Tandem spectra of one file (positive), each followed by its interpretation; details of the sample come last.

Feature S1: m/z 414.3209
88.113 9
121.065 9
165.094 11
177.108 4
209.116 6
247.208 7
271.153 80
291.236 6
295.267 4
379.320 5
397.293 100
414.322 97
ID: Fragment formulas: 397.293 C23H41O5+, 271.153 C14H23O5+. Ion C23H44NO5+, likely [M+NH4]+ of C23H40O5; structure open. Confidence 0.98. It comes off at 92 s.
Candidates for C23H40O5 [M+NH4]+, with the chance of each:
CCCCCCC(C)(C)c1ccc(OCCOCCOCCOCCO)cc1: 0.43
nonoxynol 4, CCCCCCCCCc1ccc(OCCOCCOCCOCCO)cc1: 0.14
CCCCCC(C)(CC)c1ccc(OCCOCCOCCOCCO)cc1: 0.03
none of these: 0.40

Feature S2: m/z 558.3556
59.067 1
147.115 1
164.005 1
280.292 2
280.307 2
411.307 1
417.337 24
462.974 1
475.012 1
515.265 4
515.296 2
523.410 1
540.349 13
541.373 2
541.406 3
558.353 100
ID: lysophosphatidylethanolamine; LPE 24:4; C29H52NO7P; [M+H]+. It comes off at 158 s.

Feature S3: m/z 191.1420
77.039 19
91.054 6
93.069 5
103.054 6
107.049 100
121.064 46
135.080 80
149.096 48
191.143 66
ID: Fragment formulas: 135.080 C9H11O+, 107.049 C7H7O+. The ion is C13H19O+. Confidence 1.00. It comes off at 42 s.

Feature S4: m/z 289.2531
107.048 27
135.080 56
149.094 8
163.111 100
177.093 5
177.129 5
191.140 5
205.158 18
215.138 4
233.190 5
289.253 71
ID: Assigned ions: 233.190 C16H25O+, 205.158 C14H21O+, 163.111 C11H15O+, 135.080 C9H11O+, 107.048 C7H7O+. The ion is C20H33O+. Confidence 0.99. It comes off at 152 s.

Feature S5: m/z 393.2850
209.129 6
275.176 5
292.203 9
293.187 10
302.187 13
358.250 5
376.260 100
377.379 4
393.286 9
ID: Fragment formulas: 376.260 C21H34N3O3+, 358.250 C21H32N3O2+, 293.187 C16H25N2O3+, 275.176 C16H23N2O2+, 209.129 C11H17N2O2+. The ion is C21H37N4O3+. Likely class: Benzene and substituted derivatives. Confidence 0.97. It comes off at 33 s.

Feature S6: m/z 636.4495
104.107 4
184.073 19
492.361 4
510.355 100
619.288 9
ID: No annotation. It comes off at 118 s.

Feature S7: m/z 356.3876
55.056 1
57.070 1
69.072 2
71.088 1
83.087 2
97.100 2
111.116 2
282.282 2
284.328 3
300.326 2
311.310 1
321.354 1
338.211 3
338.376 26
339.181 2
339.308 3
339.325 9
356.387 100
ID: Ion C23H50NO+, likely [M+H]+ of C23H49NO; structure open. Confidence 0.93. It comes off at 192 s.
Candidates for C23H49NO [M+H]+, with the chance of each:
23-aminotricosan-1-ol, NCCCCCCCCCCCCCCCCCCCCCCCO: 0.07
1-aminotricosan-2-ol, CCCCCCCCCCCCCCCCCCCCCC(O)CN: 0.03
none of these: 0.90

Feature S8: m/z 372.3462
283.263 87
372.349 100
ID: The ion is C22H46NO3+. Confidence 0.97. It comes off at 117 s.
Candidates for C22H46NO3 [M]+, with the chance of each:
2-hexadecanoyloxyethyl-(2-hydroxyethyl)-dimethylazanium, CCCCCCCCCCCCCCCC(=O)OCC[N+](C)(C)CCO: 0.30
none of these: 0.70

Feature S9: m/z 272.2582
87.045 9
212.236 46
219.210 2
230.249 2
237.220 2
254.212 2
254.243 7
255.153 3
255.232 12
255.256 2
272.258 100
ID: Main product ions: 255.232 C16H31O2+, 219.210 C16H27+, 212.236 C14H30N+, 87.045 C4H7O2+. Ion C16H34NO2+, likely [M+H]+ of C16H33NO2; structure open. Confidence 0.94. It comes off at 73 s.
Candidates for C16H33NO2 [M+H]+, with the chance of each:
CCCCCCCCCCCCNCCOC(C)=O (in silico): 0.13
none of these: 0.87

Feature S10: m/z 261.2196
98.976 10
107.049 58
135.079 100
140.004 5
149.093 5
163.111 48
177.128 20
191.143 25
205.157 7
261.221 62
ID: Fragments: 135.079 C9H11O+, 107.049 C7H7O+. The ion is C18H29O+. Confidence 0.96. It comes off at 114 s.

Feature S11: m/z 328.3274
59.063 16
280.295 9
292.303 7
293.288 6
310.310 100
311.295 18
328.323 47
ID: Unassigned. It comes off at 157 s.

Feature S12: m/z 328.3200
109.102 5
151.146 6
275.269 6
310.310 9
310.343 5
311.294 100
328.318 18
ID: The ion is C20H42NO2+. Another ion of the same compound would help confirm this. Confidence 0.92. It comes off at 110 s.

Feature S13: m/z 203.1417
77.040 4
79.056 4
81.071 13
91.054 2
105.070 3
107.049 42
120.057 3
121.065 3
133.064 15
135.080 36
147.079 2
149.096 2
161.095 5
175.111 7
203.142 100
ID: Main product ions: 135.080 C9H11O+, 133.064 C9H9O+, 107.049 C7H7O+, 81.071 C6H9+. The ion is C14H19O+. Confidence 1.00. It comes off at 45 s.

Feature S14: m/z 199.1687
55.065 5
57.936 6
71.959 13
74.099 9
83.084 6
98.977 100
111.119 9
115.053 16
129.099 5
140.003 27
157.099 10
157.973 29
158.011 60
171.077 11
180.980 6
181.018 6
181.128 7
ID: Unassigned. It comes off at 96 s.

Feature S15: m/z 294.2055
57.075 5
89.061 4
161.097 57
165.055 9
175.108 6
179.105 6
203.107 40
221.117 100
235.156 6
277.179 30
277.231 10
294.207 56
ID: Peaks explained: 277.179 C17H25O3+, 221.117 C13H17O3+, 165.055 C9H9O3+, 161.097 C11H13O+. The ion is C17H28NO3+. Confidence 1.00. It comes off at 58 s.

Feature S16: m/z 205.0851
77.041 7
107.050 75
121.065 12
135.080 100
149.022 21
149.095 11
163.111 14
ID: Fragment formulas: 149.022 C8H5O3+, 135.080 C9H11O+, 121.065 C8H9O+, 107.050 C7H7O+. The ion is C12H13O3+. Confidence 0.94. It comes off at 53 s.

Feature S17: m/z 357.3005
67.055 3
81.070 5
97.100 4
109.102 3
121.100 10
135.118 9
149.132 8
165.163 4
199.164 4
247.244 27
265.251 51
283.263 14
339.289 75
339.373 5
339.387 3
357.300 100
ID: Main product ions: 339.289 C21H39O3+, 283.263 C18H35O2+, 265.251 C18H33O+, 149.132 C11H17+, 121.100 C9H13+, 81.070 C6H9+. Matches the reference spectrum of MG 18:1: C21H40O4, ion [M+H]+. It comes off at 168 s.

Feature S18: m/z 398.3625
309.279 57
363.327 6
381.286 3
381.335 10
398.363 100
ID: Main product ions: 381.335 C24H45O3+, 363.327 C24H43O2+, 309.279 C20H37O2+. The ion is C24H48NO3+. Likely class: Fatty Acyls. Confidence 0.99. It comes off at 127 s.
Candidates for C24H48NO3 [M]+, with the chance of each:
CCCCCCCCC=CCCCCCCCC(=O)OCC[N+](C)(C)CCO: 0.11
none of these: 0.89

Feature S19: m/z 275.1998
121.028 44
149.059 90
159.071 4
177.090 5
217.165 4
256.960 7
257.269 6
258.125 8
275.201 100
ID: Fragment formulas: 149.059 C9H9O2+, 121.028 C7H5O2+. The ion is C18H27O2+. Confidence 0.99. It comes off at 109 s.

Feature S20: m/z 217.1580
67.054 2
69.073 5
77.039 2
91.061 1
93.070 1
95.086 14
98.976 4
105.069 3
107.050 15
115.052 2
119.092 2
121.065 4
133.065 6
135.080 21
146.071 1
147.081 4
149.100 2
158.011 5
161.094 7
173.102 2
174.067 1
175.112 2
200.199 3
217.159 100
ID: Fragments: 135.080 C9H11O+, 107.050 C7H7O+. The ion is C15H21O+. Confidence 1.00. It comes off at 60 s.

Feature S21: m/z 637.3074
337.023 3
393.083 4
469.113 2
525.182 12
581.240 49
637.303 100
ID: Not annotated. It comes off at 156 s.

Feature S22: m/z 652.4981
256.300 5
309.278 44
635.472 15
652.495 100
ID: Fragments: 635.472 C34H67O10+, 309.278 C20H37O2+, 256.300 C17H38N+. Ion C34H70NO10+, likely [M+NH4]+ of C34H66O10; structure open. Confidence 0.98. It comes off at 175 s.
Candidates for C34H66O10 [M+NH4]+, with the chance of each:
CCCCCCCCC=CCCCCCCCC(=O)OCCOCCOCCOCCOCCOCCOCCOCCO: 0.46
none of these: 0.54

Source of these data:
Species: Mus musculus
Treatment: high-fat diet
Material: dorsal root ganglia
Time: 24 weeks of age
Strain: C57BL/6
Project: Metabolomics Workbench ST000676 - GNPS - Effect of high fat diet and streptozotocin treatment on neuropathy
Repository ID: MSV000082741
